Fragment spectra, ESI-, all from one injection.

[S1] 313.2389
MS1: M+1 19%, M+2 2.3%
Strong at m/z 313.2390 [precursor], 183.1401 [C11H19O2-], 99.0825 [C6H11O-], 129.0937.
Weak at m/z 201.1141 [C10H17O4-], 58.0059, 277.2174 [C18H29O2-], 295.2272, 91.9922, 127.1143, 127.0773 [C7H11O2-], 119.0519, 97.0673, 251.2386 [C17H31O-], 185.0084, 81.9537, 178.1870, 195.1394 [C12H19O2-], 125.0986, 120.0552, 99.9236, 63.9365.
Annotation: Ion formula C18H33O4-; adduct and structure open. Class: Fatty Acyls. Confidence 1.00. Elutes at 1.0 min. Energy setting: 53.

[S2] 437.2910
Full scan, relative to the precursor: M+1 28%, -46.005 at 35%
Strong at m/z 391.2861 [C24H39O4-], 61.9883.
Weak at m/z 345.2816, 391.2335, 437.2902 [precursor], 343.2673, 365.3073, 391.3387, 100.0858.
Annotation: Ion formula C25H41O6-; adduct and structure open. Confidence 1.00. Elutes at 1.3 min. Energy setting: 53.

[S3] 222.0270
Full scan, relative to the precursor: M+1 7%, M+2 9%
Strong at m/z 92.9847 [C2H5S2-].
Weak at m/z 91.9911, 84.0462 [C4H6NO-], 222.0268 [precursor].
Annotation: Ion formula C7H12NO3S2-; adduct and structure open. Class: Carboxylic acids and derivatives. Confidence 0.94. Elutes at 1.5 min. Energy setting: 53.

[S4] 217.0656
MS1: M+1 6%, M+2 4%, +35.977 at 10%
Strong at m/z 74.0250 [C2H4NO2-], 171.0787 [C7H11N2O3-].
Weak at m/z 183.0789, 217.0650 [precursor], 139.0894, 91.9891.
Annotation: C8H13N2O3S-; most likely C8H14N2O3S as [M-H]-. No structure assigned. Class: Carboxylic acids and derivatives. Confidence 0.98. Elutes at 1.6 min. Energy setting: 53.
Chance of each structure for C8H14N2O3S [M-H]-: CC1(C)SCNC1C(=O)NCC(=O)O (in silico) (15%) | something else (85%)

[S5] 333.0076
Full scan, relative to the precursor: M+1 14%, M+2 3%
Strong at m/z 253.0511 [C15H9O4-], 91.0197, 132.0231.
Weak at m/z 223.0406, 333.0081 [precursor], 208.0540 [C14H8O2-•], 133.0311, 195.0460 [C13H7O2-], 180.0599, 91.9935, 224.0492, 91.9877, 196.0541, 89.0407, 65.0034, 135.0107, 117.0358, 113.0417, 261.0617.
Annotation: C15H9O7S-; most likely C15H10O7S as [M-H]-. No structure assigned. Class: Isoflavonoids. Confidence 0.99. Elutes at 1.7 min. Energy setting: 53.
Chance of each structure for C15H10O7S [M-H]-: [3-(4-hydroxyphenyl)-4-oxochromen-7-yl] hydrogen sulfate, O=c1c(-c2ccc(O)cc2)coc2cc(OS(=O)(=O)O)ccc12 (6%) | Daidzein 4'-sulfate, O=c1c(-c2ccc(OS(=O)(=O)O)cc2)coc2cc(O)ccc12 (6%) | something else (88%)

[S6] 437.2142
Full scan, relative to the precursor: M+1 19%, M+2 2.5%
Strong at m/z 71.0504 [C4H7O-], 88.0411 [C3H6NO2-], 146.0834 [C6H12NO3-], 218.1053, 91.9902, 146.0736 [C10H10O-•], 99.0461 [C5H7O2-].
Weak at m/z 95.8636, 233.9518, 67.9386, 60.9750.
Annotation: Ion formula C18H33N2O10-; adduct and structure open. Confidence 0.99. Elutes at 1.7 min. Energy setting: 53.

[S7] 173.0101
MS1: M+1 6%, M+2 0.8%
Strong at m/z 71.0140 [C3H3O2-], 87.0095 [C3H3O3-], 145.0155, 115.0051, 59.0138 [C2H3O2-], 112.9899.
Weak at m/z 72.9934 [C2HO3-], 60.0202, 53.9780.
Annotation: Ion formula C6H5O6-; adduct and structure open. Confidence 0.90. Elutes at 1.8 min. Energy setting: 53.

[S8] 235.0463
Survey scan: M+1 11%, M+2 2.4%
Strong at m/z 73.0297 [C3H5O2-], 117.0208.
Weak at m/z 80.9656, 91.9928, 99.0098 [C4H3O3-], 79.9580, 151.8848.
Annotation: Ion formula C8H11O8-; adduct and structure open. Confidence 0.98. Elutes at 1.9 min. Energy setting: 53.

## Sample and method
Source: Mus musculus
Instrument: Thermo Q Exactive Orbitrap
Treatment: vehicle (saline)
Material: duodenum intestinal content
Time: 4 h after injection
Sample metadata: treatment group: Vehicle; chromatography: HILIC; Merck SeQuant ZIC-HILIC (150 x 2.1 mm, 5 µm)
Study: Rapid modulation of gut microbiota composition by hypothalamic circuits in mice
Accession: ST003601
